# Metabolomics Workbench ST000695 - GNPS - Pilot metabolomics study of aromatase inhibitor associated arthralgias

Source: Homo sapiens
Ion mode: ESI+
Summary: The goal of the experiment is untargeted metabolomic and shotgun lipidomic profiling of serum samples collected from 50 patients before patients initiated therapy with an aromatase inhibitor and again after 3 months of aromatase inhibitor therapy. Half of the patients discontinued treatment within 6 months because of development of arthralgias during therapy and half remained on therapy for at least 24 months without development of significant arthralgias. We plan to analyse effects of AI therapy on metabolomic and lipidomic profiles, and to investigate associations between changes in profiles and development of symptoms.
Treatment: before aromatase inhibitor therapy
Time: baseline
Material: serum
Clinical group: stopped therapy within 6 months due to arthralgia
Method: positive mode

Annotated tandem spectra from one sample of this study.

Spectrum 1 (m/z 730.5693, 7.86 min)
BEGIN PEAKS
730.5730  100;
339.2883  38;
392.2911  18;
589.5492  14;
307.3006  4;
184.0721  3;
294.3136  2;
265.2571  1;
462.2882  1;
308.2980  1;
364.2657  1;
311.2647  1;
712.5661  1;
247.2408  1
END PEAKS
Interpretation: Fragment formulas: 392.2911 C20H43NO4P+, 339.2883 C21H39O3+. The ion is C41H81NO7P+. Likely class: Glycerophospholipids.

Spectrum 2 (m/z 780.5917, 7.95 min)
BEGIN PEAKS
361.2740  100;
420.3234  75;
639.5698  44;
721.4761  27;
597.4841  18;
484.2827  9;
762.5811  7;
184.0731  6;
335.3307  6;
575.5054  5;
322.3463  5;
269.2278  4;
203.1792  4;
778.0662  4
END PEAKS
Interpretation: Fragment formulas: 639.5698 C43H75O3+, 484.2827 C25H43NO6P+, 420.3234 C22H47NO4P+, 361.2740 C23H37O3+. The ion is C45H83NO7P+.

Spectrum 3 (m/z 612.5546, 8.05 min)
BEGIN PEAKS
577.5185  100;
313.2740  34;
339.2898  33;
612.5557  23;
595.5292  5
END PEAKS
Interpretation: Main product ions: 577.5185 C37H69O4+, 313.2740 C19H37O3+. Likely formula C37H70O5 ([M+NH4]+, ion C37H74NO5+). Likely class: Glycerolipids.

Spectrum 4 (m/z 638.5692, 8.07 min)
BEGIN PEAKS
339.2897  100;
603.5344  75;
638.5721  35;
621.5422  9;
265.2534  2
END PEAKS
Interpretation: Fragments: 621.5422 C39H73O5+, 603.5344 C39H71O4+, 339.2897 C21H39O3+. Likely formula C39H72O5 ([M+NH4]+, ion C39H76NO5+). Likely class: Glycerolipids.

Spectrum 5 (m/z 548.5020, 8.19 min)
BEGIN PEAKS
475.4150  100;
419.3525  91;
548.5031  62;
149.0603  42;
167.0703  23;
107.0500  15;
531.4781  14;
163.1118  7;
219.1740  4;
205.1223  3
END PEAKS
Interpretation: Fragments: 531.4781 C35H63O3+, 475.4150 C31H55O3+, 419.3525 C27H47O3+, 167.0703 C9H11O3+, 149.0603 C9H9O2+, 107.0500 C7H7O+. The ion is C35H66NO3+. Likely class: Fatty Acyls.

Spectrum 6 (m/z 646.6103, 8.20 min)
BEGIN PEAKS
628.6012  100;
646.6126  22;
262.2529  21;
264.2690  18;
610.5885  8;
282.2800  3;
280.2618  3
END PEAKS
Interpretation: Fragments: 628.6012 C42H78NO2+, 610.5885 C42H76NO+, 264.2690 C18H34N+, 262.2529 C18H32N+. The ion is C42H80NO3+.

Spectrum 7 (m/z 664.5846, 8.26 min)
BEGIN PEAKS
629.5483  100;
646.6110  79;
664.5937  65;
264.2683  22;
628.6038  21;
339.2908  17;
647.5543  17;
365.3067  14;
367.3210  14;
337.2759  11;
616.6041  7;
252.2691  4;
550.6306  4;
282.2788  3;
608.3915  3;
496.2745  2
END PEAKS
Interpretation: Fragment formulas: 629.5483 C41H73O4+, 339.2908 C21H39O3+, 264.2683 C18H34N+. The ion is C41H78NO5+. Likely class: Glycerolipids.

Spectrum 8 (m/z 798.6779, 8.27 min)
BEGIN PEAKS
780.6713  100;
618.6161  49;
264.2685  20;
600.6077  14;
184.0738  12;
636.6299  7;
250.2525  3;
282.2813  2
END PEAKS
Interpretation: Likely formula C47H91NO8 ([M+H]+, ion C47H92NO8+).

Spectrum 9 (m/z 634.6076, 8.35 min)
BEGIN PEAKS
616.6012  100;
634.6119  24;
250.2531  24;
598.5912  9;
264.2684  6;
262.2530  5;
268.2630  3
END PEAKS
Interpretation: Main product ions: 616.6012 C41H78NO2+, 598.5912 C41H76NO+, 250.2531 C17H32N+. Likely formula C41H79NO3 ([M+H]+, ion C41H80NO3+).

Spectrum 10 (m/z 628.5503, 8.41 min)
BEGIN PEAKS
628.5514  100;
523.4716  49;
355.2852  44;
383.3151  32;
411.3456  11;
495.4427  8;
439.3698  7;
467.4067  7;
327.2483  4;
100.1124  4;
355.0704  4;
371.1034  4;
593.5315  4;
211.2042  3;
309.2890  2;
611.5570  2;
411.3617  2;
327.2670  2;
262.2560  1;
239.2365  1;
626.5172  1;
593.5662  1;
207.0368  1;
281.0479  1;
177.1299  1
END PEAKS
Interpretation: Main product ions: 523.4716 C33H63O4+, 355.2852 C21H39O4+. Lipid: TG 34:0 (C37H70O6, [M+NH4]+).

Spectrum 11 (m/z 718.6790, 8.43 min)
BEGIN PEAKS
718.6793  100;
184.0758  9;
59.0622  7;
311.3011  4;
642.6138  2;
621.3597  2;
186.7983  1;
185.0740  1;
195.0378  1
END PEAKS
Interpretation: No annotation.

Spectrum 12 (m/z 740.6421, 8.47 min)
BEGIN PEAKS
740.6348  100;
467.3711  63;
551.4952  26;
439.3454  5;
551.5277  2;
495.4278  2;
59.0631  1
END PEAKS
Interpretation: Peaks explained: 467.3711 C28H51O5+, 439.3454 C26H47O5+. The ion is C44H86NO7+.

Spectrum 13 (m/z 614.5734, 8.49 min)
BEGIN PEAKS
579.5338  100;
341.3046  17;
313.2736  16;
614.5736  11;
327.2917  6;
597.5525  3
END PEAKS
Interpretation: Fragments: 579.5338 C37H71O4+, 341.3046 C21H41O3+, 327.2917 C20H39O3+, 313.2736 C19H37O3+. Best ion formula, uncertain: C37H76NO5+.

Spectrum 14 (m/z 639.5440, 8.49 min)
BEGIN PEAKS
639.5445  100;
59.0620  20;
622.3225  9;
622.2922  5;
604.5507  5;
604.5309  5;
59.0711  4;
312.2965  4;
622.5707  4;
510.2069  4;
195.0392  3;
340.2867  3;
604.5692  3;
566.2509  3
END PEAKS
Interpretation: Unassigned.

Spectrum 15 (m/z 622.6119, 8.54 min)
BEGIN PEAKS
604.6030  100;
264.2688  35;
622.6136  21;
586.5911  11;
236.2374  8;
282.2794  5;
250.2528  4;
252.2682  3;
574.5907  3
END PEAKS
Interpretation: Assigned ions: 604.6030 C40H78NO2+, 586.5911 C40H76NO+, 282.2794 C18H36NO+, 264.2688 C18H34N+, 236.2374 C16H30N+. Head-group and chain ions give ceramide: Cer 18:1;O2/22:0, C40H79NO3, [M+H]+.

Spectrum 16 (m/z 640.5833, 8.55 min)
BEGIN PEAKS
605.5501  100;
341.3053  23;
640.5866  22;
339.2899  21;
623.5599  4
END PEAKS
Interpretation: Main product ions: 605.5501 C39H73O4+, 341.3053 C21H41O3+, 339.2899 C21H39O3+. Likely formula C39H74O5 ([M+NH4]+, ion C39H78NO5+).

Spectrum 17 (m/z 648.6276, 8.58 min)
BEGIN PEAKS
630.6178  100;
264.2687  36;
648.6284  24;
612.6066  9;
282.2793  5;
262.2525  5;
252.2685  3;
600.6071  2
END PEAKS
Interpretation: Assigned ions: 630.6178 C42H80NO2+, 612.6066 C42H78NO+, 282.2793 C18H36NO+, 264.2687 C18H34N+, 262.2525 C18H32N+. [M+H]+ of Cer 18:1;O2/24:1, C42H81NO3 (rule-based lipid annotation). Double-bond positions are not determined.

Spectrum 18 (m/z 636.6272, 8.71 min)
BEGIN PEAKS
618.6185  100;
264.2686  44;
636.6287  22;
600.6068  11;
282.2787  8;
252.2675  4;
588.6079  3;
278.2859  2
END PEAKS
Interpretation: Fragment formulas: 618.6185 C41H80NO2+, 600.6068 C41H78NO+, 282.2787 C18H36NO+, 264.2686 C18H34N+. ceramide; Cer 18:1;O2/23:0; C41H81NO3; [M+H]+. Double-bond positions are not determined.
